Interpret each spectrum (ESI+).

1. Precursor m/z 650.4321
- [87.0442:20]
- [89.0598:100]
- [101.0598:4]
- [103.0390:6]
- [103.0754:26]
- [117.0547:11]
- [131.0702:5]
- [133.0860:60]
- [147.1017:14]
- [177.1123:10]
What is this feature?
Ion C29H64NO14+, likely [M+NH4]+ of C29H60O14; structure open. (p = 0.92). tR 327 s.
Fragment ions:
  87.0442: C4H7O2+
  89.0598: C4H9O2+
  101.0598: C5H9O2+
  103.0390: C4H7O3+
  103.0754: C5H11O2+
  117.0547: C5H9O3+
  131.0702: C6H11O3+
  133.0860: C6H13O3+
  147.1017: C7H15O3+
  177.1123: C8H17O4+

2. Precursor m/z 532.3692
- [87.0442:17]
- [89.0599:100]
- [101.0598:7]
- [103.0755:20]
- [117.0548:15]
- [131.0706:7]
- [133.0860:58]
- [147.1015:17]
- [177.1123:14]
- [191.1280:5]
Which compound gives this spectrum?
Ion C24H54NO11+, likely [M+NH4]+ of C24H50O11; structure open. (p = 0.95). tR 334 s.
Possible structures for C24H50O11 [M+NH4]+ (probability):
  COCCOCCOCCOCCOCCOCCOCCOCCOCCOCCOC(C)C: 0.11
  none of these: 0.89
Fragment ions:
  87.0442: C4H7O2+
  89.0599: C4H9O2+
  101.0598: C5H9O2+
  103.0755: C5H11O2+
  117.0548: C5H9O3+
  131.0706: C6H11O3+
  133.0860: C6H13O3+
  147.1015: C7H15O3+
  177.1123: C8H17O4+
  191.1280: C9H19O4+

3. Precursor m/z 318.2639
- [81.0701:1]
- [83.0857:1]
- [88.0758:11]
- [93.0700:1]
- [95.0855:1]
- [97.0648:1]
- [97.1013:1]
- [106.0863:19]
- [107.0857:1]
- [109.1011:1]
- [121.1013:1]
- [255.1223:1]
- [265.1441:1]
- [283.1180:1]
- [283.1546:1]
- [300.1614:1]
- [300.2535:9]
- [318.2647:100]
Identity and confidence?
Ion C17H36NO4+, likely [M+H]+ of C17H35NO4; structure open. (p = 0.95). tR 339 s.
Fragment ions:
  81.0701: C6H9+
  83.0857: C6H11+
  88.0758: C4H10NO+
  93.0700: C7H9+
  95.0855: C7H11+
  97.0648: C6H9O+
  97.1013: C7H13+
  106.0863: C4H12NO2+
  107.0857: C8H11+
  109.1011: C8H13+
  121.1013: C9H13+ (C8H23NO4 lost)
  300.2535: C17H34NO3+ (H2O lost)
  318.2647: precursor

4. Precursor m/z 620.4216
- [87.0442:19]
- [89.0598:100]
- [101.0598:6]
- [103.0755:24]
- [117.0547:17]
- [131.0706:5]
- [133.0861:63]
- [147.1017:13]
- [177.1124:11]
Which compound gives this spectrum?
Ion C28H62NO13+, likely [M+NH4]+ of C28H58O13; structure open. (p = 0.96). tR 347 s.
Fragment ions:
  87.0442: C4H7O2+
  89.0598: C4H9O2+
  101.0598: C5H9O2+
  103.0755: C5H11O2+
  117.0547: C5H9O3+
  131.0706: C6H11O3+
  133.0861: C6H13O3+
  147.1017: C7H15O3+
  177.1124: C8H17O4+

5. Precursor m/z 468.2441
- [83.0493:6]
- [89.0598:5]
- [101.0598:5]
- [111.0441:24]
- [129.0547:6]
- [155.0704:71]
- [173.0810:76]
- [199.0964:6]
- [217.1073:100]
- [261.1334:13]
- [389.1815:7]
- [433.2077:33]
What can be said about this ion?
Ion C20H38NO11+, likely [M+NH4]+ of C20H34O11; structure open. (p = 0.96). tR 348 s.
Possible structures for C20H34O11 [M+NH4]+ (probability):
  O=C(O)CCCCC(=O)OCCOCCOCCOCCOC(=O)CCCCC(=O)O: 0.07
  O=C(CCCCC(=O)OCCOCCOC(=O)CCCCC(=O)OCCO)OCCO (in silico): 0.05
  none of these: 0.88
Fragment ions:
  83.0493: C5H7O+
  89.0598: C4H9O2+
  101.0598: C5H9O2+
  111.0441: C6H7O2+
  129.0547: C6H9O3+
  155.0704: C8H11O3+
  173.0810: C8H13O4+
  199.0964: C10H15O4+
  217.1073: C10H17O5+
  261.1334: C12H21O6+
  389.1815: C18H29O9+ (C2H9NO2 lost)
  433.2077: C20H33O10+ (H2O + NH3 lost)

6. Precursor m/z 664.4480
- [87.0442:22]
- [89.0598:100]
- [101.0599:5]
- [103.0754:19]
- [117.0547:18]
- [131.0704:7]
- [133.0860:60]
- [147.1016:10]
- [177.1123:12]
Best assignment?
Ion C30H66NO14+, likely [M+NH4]+ of C30H62O14; structure open. Class: Organooxygen compounds. (p = 0.96). tR 353 s.
Fragment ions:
  87.0442: C4H7O2+
  89.0598: C4H9O2+
  101.0599: C5H9O2+
  103.0754: C5H11O2+
  117.0547: C5H9O3+
  131.0704: C6H11O3+
  133.0860: C6H13O3+
  147.1016: C7H15O3+
  177.1123: C8H17O4+

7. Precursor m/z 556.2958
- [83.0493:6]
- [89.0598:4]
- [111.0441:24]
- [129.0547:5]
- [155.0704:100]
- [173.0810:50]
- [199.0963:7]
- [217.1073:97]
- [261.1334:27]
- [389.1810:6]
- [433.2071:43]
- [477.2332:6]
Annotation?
Ion C24H46NO13+, likely [M+NH4]+ of C24H42O13; structure open. (p = 0.97). tR 363 s.
Possible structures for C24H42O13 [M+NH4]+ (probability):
  O=C(CCCCC(=O)OCCOCCOC(=O)CCCCC(=O)OCCOCCO)OCCOCCO (in silico): 0.18
  none of these: 0.82
Fragment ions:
  83.0493: C5H7O+
  89.0598: C4H9O2+
  111.0441: C6H7O2+
  129.0547: C6H9O3+
  155.0704: C8H11O3+
  173.0810: C8H13O4+
  199.0963: C10H15O4+
  217.1073: C10H17O5+
  261.1334: C12H21O6+
  477.2332: C22H37O11+ (C2H9NO2 lost)

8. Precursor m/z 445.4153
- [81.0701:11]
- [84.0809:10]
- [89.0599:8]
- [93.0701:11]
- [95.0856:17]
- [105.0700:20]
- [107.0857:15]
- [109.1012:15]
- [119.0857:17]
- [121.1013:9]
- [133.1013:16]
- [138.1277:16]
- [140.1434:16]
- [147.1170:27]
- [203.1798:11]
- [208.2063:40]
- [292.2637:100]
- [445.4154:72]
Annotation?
Ion C29H53N2O+, likely [M+H]+ of C29H52N2O; structure open. (p = 0.94). tR 375 s.
Fragment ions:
  81.0701: C6H9+
  84.0809: C5H10N+
  93.0701: C7H9+
  95.0856: C7H11+
  105.0700: C8H9+
  107.0857: C8H11+
  109.1012: C8H13+
  119.0857: C9H11+
  121.1013: C9H13+
  133.1013: C10H13+
  138.1277: C9H16N+
  140.1434: C9H18N+
  147.1170: C11H15+
  203.1798: C15H23+
  208.2063: C14H26N+
  292.2637: C19H34NO+ (C10H19N lost)
  445.4154: precursor

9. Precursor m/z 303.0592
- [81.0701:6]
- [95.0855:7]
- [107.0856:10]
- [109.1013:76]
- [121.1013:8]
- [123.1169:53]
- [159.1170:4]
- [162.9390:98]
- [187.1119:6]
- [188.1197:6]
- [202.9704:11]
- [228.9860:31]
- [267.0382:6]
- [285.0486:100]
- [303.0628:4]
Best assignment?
Ion C13H20BrO3+, likely [M+H]+ of C13H19BrO3; structure open. (p = 0.94). tR 392 s.
Fragment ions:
  81.0701: C6H9+
  95.0855: C7H11+
  107.0856: C8H11+ (C5H9BrO3 lost)
  109.1013: C8H13+ (C5H7BrO3 lost)
  121.1013: C9H13+ (C4H7BrO3 lost)
  123.1169: C9H15+ (C4H5BrO3 lost)
  159.1170: C12H15+ (CH5BrO3 lost)
  162.9390: C4H4BrO2+ (C9H16O lost)
  187.1119: C13H15O+ (H5BrO2 lost)
  202.9704: C7H8BrO2+ (C6H12O lost)
  228.9860: C9H10BrO2+ (C4H10O lost)
  267.0382: C13H16BrO+ (2 H2O lost)
  285.0486: C13H18BrO2+ (H2O lost)
  303.0628: precursor

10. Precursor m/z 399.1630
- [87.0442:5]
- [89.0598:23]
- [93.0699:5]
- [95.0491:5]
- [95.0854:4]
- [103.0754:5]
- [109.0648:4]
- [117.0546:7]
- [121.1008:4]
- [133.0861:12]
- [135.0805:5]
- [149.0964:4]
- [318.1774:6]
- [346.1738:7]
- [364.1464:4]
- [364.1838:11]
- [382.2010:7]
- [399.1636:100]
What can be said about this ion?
Ion C17H28NaO9+, likely [M+Na]+ of C17H28O9; structure open. Another ion of the same compound would help confirm this. (p = 0.92). tR 411 s.
Fragment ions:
  87.0442: C4H7O2+
  89.0598: C4H9O2+
  93.0699: C7H9+
  95.0491: C6H7O+
  95.0854: C7H11+
  103.0754: C5H11O2+
  109.0648: C7H9O+
  117.0546: C5H9O3+
  121.1008: C9H13+
  133.0861: C6H13O3+
  135.0805: C9H11O+
  149.0964: C10H13O+
  399.1636: precursor

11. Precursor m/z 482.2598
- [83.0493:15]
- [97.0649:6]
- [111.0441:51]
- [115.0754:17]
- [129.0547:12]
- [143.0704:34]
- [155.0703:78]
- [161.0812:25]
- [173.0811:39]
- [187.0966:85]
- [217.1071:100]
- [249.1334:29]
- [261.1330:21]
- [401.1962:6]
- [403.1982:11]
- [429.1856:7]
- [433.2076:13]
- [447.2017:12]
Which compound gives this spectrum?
Ion C21H40NO11+, likely [M+NH4]+ of C21H36O11; structure open. (p = 0.90). tR 424 s.
Fragment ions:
  83.0493: C5H7O+
  97.0649: C6H9O+
  111.0441: C6H7O2+
  115.0754: C6H11O2+
  129.0547: C6H9O3+
  143.0704: C7H11O3+
  155.0703: C8H11O3+
  161.0812: C7H13O4+
  173.0811: C8H13O4+
  187.0966: C9H15O4+
  217.1071: C10H17O5+
  249.1334: C11H21O6+
  261.1330: C12H21O6+
  433.2076: C20H33O10+ (CH7NO lost)

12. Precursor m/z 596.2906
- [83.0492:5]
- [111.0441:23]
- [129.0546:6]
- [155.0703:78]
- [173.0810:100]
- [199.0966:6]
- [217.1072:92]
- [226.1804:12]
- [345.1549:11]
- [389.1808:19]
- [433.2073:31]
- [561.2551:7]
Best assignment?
Ion C26H46NO14+, likely [M+NH4]+ of C26H42O14; structure open. (p = 0.91). tR 432 s.
Possible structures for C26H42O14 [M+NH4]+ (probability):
  O=C(O)CCCCC(=O)OCCOCCOC(=O)CCCCC(=O)OCCOCCOC(=O)CCCCC(=O)O (in silico): 0.19
  none of these: 0.81
Fragment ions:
  83.0492: C5H7O+
  111.0441: C6H7O2+
  129.0546: C6H9O3+
  155.0703: C8H11O3+
  173.0810: C8H13O4+
  199.0966: C10H15O4+
  217.1072: C10H17O5+
  226.1804: C13H24NO2+
  345.1549: C16H25O8+
  389.1808: C18H29O9+
  433.2073: C20H33O10+ (C6H13NO4 lost)
  561.2551: C26H41O13+ (H2O + NH3 lost)

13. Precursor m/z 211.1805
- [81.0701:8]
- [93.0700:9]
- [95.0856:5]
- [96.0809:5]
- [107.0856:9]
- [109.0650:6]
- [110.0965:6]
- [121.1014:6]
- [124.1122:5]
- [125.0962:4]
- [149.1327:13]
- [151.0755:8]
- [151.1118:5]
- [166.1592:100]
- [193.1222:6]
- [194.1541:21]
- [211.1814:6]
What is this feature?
Composition C12H23N2O+; not identified further. (p = 1.00). tR 435 s.
Fragment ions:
  81.0701: C6H9+ (C6H14N2O lost)
  93.0700: C7H9+ (C5H14N2O lost)
  95.0856: C7H11+ (C5H12N2O lost)
  96.0809: C6H10N+ (C6H13NO lost)
  107.0856: C8H11+ (C4H12N2O lost)
  109.0650: C7H9O+ (C5H14N2 lost)
  110.0965: C7H12N+ (C5H11NO lost)
  121.1014: C9H13+ (C3H10N2O lost)
  124.1122: C8H14N+ (C4H9NO lost)
  125.0962: C8H13O+ (C4H10N2 lost)
  149.1327: C11H17+ (CH6N2O lost)
  151.1118: C10H15O+ (C2H8N2 lost)
  166.1592: C11H20N+ (CH3NO lost)
  194.1541: C12H20NO+ (NH3 lost)
  211.1814: precursor

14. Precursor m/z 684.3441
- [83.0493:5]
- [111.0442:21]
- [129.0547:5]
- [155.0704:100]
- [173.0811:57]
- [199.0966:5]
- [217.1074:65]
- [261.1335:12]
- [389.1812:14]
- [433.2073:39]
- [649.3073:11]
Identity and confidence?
Ion C30H54NO16+, likely [M+NH4]+ of C30H50O16; structure open. (p = 0.96). tR 440 s.
Fragment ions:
  83.0493: C5H7O+
  111.0442: C6H7O2+
  129.0547: C6H9O3+
  155.0704: C8H11O3+
  173.0811: C8H13O4+
  199.0966: C10H15O4+
  217.1074: C10H17O5+
  261.1335: C12H21O6+
  389.1812: C18H29O9+
  433.2073: C20H33O10+
  649.3073: C30H49O15+ (H2O + NH3 lost)

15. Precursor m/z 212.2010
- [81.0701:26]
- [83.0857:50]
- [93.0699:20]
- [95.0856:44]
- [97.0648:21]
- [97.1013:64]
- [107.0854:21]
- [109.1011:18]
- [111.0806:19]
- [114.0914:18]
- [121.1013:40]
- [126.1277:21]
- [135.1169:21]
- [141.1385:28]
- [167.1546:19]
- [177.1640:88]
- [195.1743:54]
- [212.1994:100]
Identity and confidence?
Unknown. tR 444 s.

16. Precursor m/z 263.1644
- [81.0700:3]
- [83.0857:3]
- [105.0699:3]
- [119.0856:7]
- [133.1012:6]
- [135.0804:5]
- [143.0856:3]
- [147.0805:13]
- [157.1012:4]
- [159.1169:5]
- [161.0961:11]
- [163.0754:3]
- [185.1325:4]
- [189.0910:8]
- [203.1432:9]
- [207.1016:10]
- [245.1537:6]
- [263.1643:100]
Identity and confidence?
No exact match. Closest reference: Eremofortin B, CC(C)=C1CC2(C)C(=CC1=O)C1OC1C(O)C2C ([M+H]+ 249.1485), shifted by +14.0157 (+CH2). Ion C16H23O3+, neutral C16H22O3. The formula is firmer than the structure. tR 445 s.
Fragment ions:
  83.0857: C6H11+ (C10H12O3 lost)
  105.0699: C8H9+ (C8H14O3 lost)
  119.0856: C9H11+ (C7H12O3 lost)
  133.1012: C10H13+ (C6H10O3 lost)
  135.0804: C9H11O+ (C7H12O2 lost)
  143.0856: C11H11+ (C5H12O3 lost)
  147.0805: C10H11O+ (C6H12O2 lost)
  157.1012: C12H13+ (C4H10O3 lost)
  159.1169: C12H15+ (C4H8O3 lost)
  161.0961: C11H13O+ (C5H10O2 lost)
  163.0754: C10H11O2+ (C6H12O lost)
  185.1325: C14H17+ (C2H6O3 lost)
  189.0910: C12H13O2+ (C4H10O lost)
  203.1432: C14H19O+ (C2H4O2 lost)
  207.1016: C12H15O3+ (C4H8 lost)
  245.1537: C16H21O2+ (H2O lost)
  263.1643: precursor

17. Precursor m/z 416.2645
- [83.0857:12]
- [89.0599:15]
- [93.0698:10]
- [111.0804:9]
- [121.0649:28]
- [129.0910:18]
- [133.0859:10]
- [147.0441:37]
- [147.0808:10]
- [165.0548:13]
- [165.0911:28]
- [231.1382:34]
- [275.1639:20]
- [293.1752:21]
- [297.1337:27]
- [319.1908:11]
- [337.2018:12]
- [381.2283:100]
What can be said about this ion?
Ion C21H38NO7+, likely [M+NH4]+ of C21H34O7; structure open. Class: Organooxygen compounds. (p = 0.94). tR 449 s.
Fragment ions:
  83.0857: C6H11+
  89.0599: C4H9O2+
  93.0698: C7H9+
  111.0804: C7H11O+
  121.0649: C8H9O+
  129.0910: C7H13O2+
  133.0859: C6H13O3+
  147.0441: C9H7O2+
  147.0808: C10H11O+
  165.0548: C9H9O3+
  165.0911: C10H13O2+
  319.1908: C19H27O4+ (C2H11NO3 lost)
  337.2018: C19H29O5+ (C2H9NO2 lost)
  381.2283: C21H33O6+ (H2O + NH3 lost)

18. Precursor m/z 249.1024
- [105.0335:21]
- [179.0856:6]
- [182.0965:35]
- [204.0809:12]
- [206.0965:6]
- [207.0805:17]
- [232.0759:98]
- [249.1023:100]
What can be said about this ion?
Composition C16H13N2O+; not identified further. (p = 1.00). tR 451 s.
Fragment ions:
  105.0335: C7H5O+ (C9H8N2 lost)
  179.0856: C14H11+ (C2H2N2O lost)
  182.0965: C13H12N+ (C3HNO lost)
  204.0809: C15H10N+ (CH3NO lost)
  206.0965: C15H12N+ (HNCO lost)
  207.0805: C15H11O+ (CH2N2 lost)
  232.0759: C16H10NO+ (NH3 lost)
  249.1023: precursor

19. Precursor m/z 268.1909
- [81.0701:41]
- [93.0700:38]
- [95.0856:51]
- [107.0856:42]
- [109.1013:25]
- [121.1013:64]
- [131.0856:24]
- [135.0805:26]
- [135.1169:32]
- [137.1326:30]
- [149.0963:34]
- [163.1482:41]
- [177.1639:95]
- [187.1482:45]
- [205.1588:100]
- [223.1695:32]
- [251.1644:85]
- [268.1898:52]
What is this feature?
Composition C15H26NO3+; not identified further. (p = 1.00). tR 456 s.
Fragment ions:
  81.0701: C6H9+ (C9H17NO3 lost)
  93.0700: C7H9+ (C8H17NO3 lost)
  95.0856: C7H11+ (C8H15NO3 lost)
  107.0856: C8H11+ (C7H15NO3 lost)
  109.1013: C8H13+ (C7H13NO3 lost)
  121.1013: C9H13+ (C6H13NO3 lost)
  131.0856: C10H11+ (C5H15NO3 lost)
  135.0805: C9H11O+ (C6H15NO2 lost)
  135.1169: C10H15+ (C5H11NO3 lost)
  137.1326: C10H17+ (C5H9NO3 lost)
  149.0963: C10H13O+ (C5H13NO2 lost)
  163.1482: C12H19+ (C3H7NO3 lost)
  177.1639: C13H21+ (C2H5NO3 lost)
  187.1482: C14H19+ (CH7NO3 lost)
  205.1588: C14H21O+ (CH5NO2 lost)
  223.1695: C14H23O2+ (CH3NO lost)
  251.1644: C15H23O3+ (NH3 lost)
  268.1898: precursor

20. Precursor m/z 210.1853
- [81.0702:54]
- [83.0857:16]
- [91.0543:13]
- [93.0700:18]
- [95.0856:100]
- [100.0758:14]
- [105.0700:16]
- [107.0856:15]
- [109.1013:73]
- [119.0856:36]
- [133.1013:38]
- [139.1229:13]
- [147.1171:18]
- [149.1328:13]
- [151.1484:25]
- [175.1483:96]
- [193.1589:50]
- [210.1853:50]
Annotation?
Composition C13H24NO+; not identified further. (p = 0.99). tR 460 s.
Fragment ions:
  81.0702: C6H9+ (C7H15NO lost)
  83.0857: C6H11+ (C7H13NO lost)
  91.0543: C7H7+ (C6H17NO lost)
  93.0700: C7H9+ (C6H15NO lost)
  95.0856: C7H11+ (C6H13NO lost)
  100.0758: C5H10NO+ (C8H14 lost)
  105.0700: C8H9+ (C5H15NO lost)
  107.0856: C8H11+ (C5H13NO lost)
  109.1013: C8H13+ (C5H11NO lost)
  133.1013: C10H13+ (C3H11NO lost)
  147.1171: C11H15+ (C2H9NO lost)
  149.1328: C11H17+ (C2H7NO lost)
  151.1484: C11H19+ (C2H5NO lost)
  175.1483: C13H19+ (H2O + NH3 lost)
  193.1589: C13H21O+ (NH3 lost)
  210.1853: precursor

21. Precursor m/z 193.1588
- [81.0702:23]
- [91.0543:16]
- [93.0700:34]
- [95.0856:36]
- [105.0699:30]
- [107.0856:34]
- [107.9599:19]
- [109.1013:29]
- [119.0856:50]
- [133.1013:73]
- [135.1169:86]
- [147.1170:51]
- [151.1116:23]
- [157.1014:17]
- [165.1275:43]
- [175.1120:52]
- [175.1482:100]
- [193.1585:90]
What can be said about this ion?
Composition C13H21O+; not identified further. (p = 0.99). tR 483 s.
Fragment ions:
  81.0702: C6H9+ (C7H12O lost)
  91.0543: C7H7+ (C6H14O lost)
  93.0700: C7H9+ (C6H12O lost)
  95.0856: C7H11+ (C6H10O lost)
  105.0699: C8H9+ (C5H12O lost)
  107.0856: C8H11+ (C5H10O lost)
  109.1013: C8H13+ (C5H8O lost)
  119.0856: C9H11+ (C4H10O lost)
  133.1013: C10H13+ (C3H8O lost)
  135.1169: C10H15+ (C3H6O lost)
  147.1170: C11H15+ (C2H6O lost)
  151.1116: C10H15O+ (C3H6 lost)
  165.1275: C11H17O+ (C2H4 lost)
  175.1482: C13H19+ (H2O lost)
  193.1585: precursor

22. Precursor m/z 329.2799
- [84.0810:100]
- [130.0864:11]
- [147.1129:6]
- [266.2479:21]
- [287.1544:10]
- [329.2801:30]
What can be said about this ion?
Tentative: Lauroyl Lysine (C18H36N2O3, [M+H]+), CCCCCCCCCCCC(=O)NCCCCC(N)C(=O)O, or a close isomer. The spectrum does not place double bonds or branches. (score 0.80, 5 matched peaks). tR 488 s.
Fragment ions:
  84.0810: C5H10N+
  130.0864: C6H12NO2+ (C12H25NO lost)
  147.1129: C6H15N2O2+ (C12H22O lost)
  266.2479: C17H32NO+ (CH5NO2 lost)
  329.2801: precursor

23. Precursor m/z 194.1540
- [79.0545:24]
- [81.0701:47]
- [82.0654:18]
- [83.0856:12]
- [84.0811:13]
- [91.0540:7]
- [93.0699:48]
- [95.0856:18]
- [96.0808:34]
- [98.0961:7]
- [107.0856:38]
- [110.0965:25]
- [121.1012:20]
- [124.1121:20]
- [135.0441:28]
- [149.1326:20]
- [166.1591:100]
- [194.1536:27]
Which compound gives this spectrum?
Composition C12H20NO+; not identified further. (p = 1.00). tR 488 s.
Fragment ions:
  79.0545: C6H7+ (C6H13NO lost)
  81.0701: C6H9+ (C6H11NO lost)
  82.0654: C5H8N+ (C7H12O lost)
  83.0856: C6H11+ (C6H9NO lost)
  84.0811: C5H10N+ (C7H10O lost)
  91.0540: C7H7+ (C5H13NO lost)
  93.0699: C7H9+ (C5H11NO lost)
  95.0856: C7H11+ (C5H9NO lost)
  96.0808: C6H10N+ (C6H10O lost)
  98.0961: C6H12N+ (C6H8O lost)
  107.0856: C8H11+ (C4H9NO lost)
  110.0965: C7H12N+ (C5H8O lost)
  121.1012: C9H13+ (C3H7NO lost)
  124.1121: C8H14N+ (C4H6O lost)
  149.1326: C11H17+ (CH3NO lost)
  166.1591: C11H20N+ (CO lost)
  194.1536: precursor

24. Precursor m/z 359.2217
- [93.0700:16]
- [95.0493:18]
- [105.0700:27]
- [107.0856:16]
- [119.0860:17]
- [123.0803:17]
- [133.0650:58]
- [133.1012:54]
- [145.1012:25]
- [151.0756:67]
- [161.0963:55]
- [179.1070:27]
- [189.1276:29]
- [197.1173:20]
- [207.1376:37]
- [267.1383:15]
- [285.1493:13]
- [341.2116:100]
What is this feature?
Composition C22H31O4+; not identified further. (p = 1.00). tR 495 s.
Fragment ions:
  93.0700: C7H9+
  95.0493: C6H7O+
  105.0700: C8H9+
  107.0856: C8H11+
  119.0860: C9H11+
  123.0803: C8H11O+
  133.0650: C9H9O+
  133.1012: C10H13+
  145.1012: C11H13+
  151.0756: C9H11O2+
  161.0963: C11H13O+ (C11H18O3 lost)
  179.1070: C11H15O2+ (C11H16O2 lost)
  189.1276: C13H17O+ (C9H14O3 lost)
  197.1173: C11H17O3+ (C11H14O lost)
  207.1376: C13H19O2+ (C9H12O2 lost)
  285.1493: C18H21O3+ (C4H10O lost)
  341.2116: C22H29O3+ (H2O lost)

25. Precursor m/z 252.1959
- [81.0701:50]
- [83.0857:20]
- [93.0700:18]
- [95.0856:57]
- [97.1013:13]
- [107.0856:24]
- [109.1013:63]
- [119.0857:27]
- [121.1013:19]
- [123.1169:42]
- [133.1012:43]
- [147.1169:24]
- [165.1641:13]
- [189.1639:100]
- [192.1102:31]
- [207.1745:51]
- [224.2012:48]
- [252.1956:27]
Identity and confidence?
Composition C15H26NO2+; not identified further. (p = 0.97). tR 502 s.
Fragment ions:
  81.0701: C6H9+ (C9H17NO2 lost)
  83.0857: C6H11+ (C9H15NO2 lost)
  93.0700: C7H9+ (C8H17NO2 lost)
  95.0856: C7H11+ (C8H15NO2 lost)
  97.1013: C7H13+ (C8H13NO2 lost)
  107.0856: C8H11+ (C7H15NO2 lost)
  109.1013: C8H13+ (C7H13NO2 lost)
  119.0857: C9H11+ (C6H15NO2 lost)
  121.1013: C9H13+ (C6H13NO2 lost)
  123.1169: C9H15+ (C6H11NO2 lost)
  133.1012: C10H13+ (C5H13NO2 lost)
  147.1169: C11H15+ (C4H11NO2 lost)
  165.1641: C12H21+ (C3H5NO2 lost)
  189.1639: C14H21+ (CH5NO2 lost)
  207.1745: C14H23O+ (CH3NO lost)
  224.2012: C14H26NO+ (CO lost)
  252.1956: precursor

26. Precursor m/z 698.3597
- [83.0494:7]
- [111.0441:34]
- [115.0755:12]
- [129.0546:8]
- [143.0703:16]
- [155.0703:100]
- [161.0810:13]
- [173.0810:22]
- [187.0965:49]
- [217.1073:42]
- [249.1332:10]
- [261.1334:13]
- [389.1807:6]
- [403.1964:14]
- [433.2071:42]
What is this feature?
Ion C31H56NO16+, likely [M+NH4]+ of C31H52O16; structure open. (p = 0.91). tR 508 s.
Fragment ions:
  83.0494: C5H7O+
  111.0441: C6H7O2+
  115.0755: C6H11O2+
  129.0546: C6H9O3+
  143.0703: C7H11O3+
  155.0703: C8H11O3+
  161.0810: C7H13O4+
  173.0810: C8H13O4+
  187.0965: C9H15O4+
  217.1073: C10H17O5+
  249.1332: C11H21O6+
  261.1334: C12H21O6+
  389.1807: C18H29O9+
  403.1964: C19H31O9+
  433.2071: C20H33O10+

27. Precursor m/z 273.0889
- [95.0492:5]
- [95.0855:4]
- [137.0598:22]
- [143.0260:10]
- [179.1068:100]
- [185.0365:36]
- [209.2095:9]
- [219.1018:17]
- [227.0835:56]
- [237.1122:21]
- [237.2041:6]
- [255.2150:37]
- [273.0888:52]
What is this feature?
Composition C14H18KO3+; not identified further. Another ion of the same compound would help confirm this. (p = 0.95). tR 516 s.
Fragment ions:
  95.0492: C6H7O+ (C8H11KO2 lost)
  95.0855: C7H11+ (C7H7KO3 lost)
  137.0598: C8H9O2+ (C6H9KO lost)
  143.0260: C8H8K+ (C6H10O3 lost)
  179.1068: C11H15O2+ (C3H3KO lost)
  185.0365: C10H10KO+ (C4H8O2 lost)
  219.1018: C13H15O3+ (CH3K lost)
  227.0835: C13H16KO+ (CH2O2 lost)
  273.0888: precursor

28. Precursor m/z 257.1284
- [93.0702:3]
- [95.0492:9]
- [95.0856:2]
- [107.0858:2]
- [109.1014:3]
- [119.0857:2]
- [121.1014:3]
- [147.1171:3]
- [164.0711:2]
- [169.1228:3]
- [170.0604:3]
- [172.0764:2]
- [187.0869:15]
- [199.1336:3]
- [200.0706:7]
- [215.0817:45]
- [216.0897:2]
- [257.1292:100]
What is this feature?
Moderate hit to IPPD-Q, CC(C)NC1=CC(=O)C(Nc2ccccc2)=CC1=O; C15H16N2O2 as [M+H]+. The formula is firmer than the structure. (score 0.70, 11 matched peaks). tR 528 s.
Fragment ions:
  164.0711: C9H10NO2+ (C6H7N lost)
  170.0604: C11H8NO+ (C4H9NO lost)
  172.0764: C11H10NO+ (C4H7NO lost)
  187.0869: C11H11N2O+ (C4H6O lost)
  200.0706: C12H10NO2+ (C3H7N lost)
  215.0817: C12H11N2O2+ (C3H6 lost)
  257.1292: precursor

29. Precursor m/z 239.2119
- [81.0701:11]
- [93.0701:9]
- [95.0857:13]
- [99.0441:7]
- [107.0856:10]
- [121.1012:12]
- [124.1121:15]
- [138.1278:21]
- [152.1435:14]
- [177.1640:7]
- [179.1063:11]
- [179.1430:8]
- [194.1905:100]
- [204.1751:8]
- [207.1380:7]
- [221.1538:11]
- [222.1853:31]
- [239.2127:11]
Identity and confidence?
Composition C14H27N2O+; not identified further. (p = 0.99). tR 531 s.
Fragment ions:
  81.0701: C6H9+ (C8H18N2O lost)
  93.0701: C7H9+ (C7H18N2O lost)
  95.0857: C7H11+ (C7H16N2O lost)
  107.0856: C8H11+ (C6H16N2O lost)
  121.1012: C9H13+ (C5H14N2O lost)
  124.1121: C8H14N+ (C6H13NO lost)
  138.1278: C9H16N+ (C5H11NO lost)
  152.1435: C10H18N+ (C4H9NO lost)
  177.1640: C13H21+ (CH6N2O lost)
  179.1430: C12H19O+ (C2H8N2 lost)
  194.1905: C13H24N+ (CH3NO lost)
  204.1751: C14H22N+ (H2O + NH3 lost)
  222.1853: C14H24NO+ (NH3 lost)
  239.2127: precursor

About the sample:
Source given for the study: Ocean Environmental Samples
Acquired on: Q Exactive
Study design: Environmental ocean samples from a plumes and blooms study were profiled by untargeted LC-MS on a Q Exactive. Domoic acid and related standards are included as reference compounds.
Method: Q Exactive LC-MS
Project: 220420 PlumesBlooms EnvMetabOrbi
